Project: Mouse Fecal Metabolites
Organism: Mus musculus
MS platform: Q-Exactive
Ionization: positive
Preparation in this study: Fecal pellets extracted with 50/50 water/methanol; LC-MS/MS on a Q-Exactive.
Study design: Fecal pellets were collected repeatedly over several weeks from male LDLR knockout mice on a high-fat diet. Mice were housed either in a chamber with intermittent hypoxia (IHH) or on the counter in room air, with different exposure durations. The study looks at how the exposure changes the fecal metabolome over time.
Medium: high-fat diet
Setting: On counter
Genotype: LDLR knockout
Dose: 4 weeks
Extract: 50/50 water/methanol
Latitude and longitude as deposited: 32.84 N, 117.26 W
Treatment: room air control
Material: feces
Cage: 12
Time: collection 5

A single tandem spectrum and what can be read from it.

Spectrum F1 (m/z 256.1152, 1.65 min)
peaks = [(256.115, 100.0, "C10H19NNaO5+ (precursor)"), (251.153, 1.2), (244.169, 2.1), (238.108, 2.8), (234.955, 1.9), (226.797, 1.4), (215.031, 2.0), (165.092, 1.6, "C10H13O2+ (H6NNaO3 lost)"), (157.135, 2.1), (147.116, 1.4), (136.077, 2.1), (130.051, 1.5, "C5H8NO3+ (C5H11NaO2 lost)"), (129.104, 6.8), (120.082, 2.3, "C8H10N+ (C2H9NaO5 lost)"), (110.072, 4.0), (107.050, 2.1, "C7H7O+ (C3H12NNaO4 lost)"), (93.071, 2.1, "C7H9+ (C3H10NNaO5 lost)"), (89.061, 1.3, "C4H9O2+ (C6H10NNaO3 lost)"), (86.096, 27.1, "C5H12N+ (C5H7NaO5 lost)"), (84.960, 1.7), (84.082, 6.8, "C5H10N+ (C5H9NaO5 lost)"), (84.045, 2.1, "C4H6NO+ (C6H13NaO4 lost)"), (81.070, 1.8, "C6H9+ (C4H10NNaO5 lost)"), (72.081, 8.6, "C4H10N+ (C6H9NaO5 lost)"), (72.078, 1.2), (70.065, 14.3, "C4H8N+ (C6H11NaO5 lost)"), (69.070, 2.2, "C5H9+ (C5H10NNaO5 lost)"), (55.055, 1.4, "C4H7+")]
What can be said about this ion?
Ion C10H19NNaO5+, likely [M+Na]+ of C10H19NO5; structure open. Likely class: Carboxylic acids and derivatives. Another ion of the same compound would help confirm this. Estimated probability 0.91.
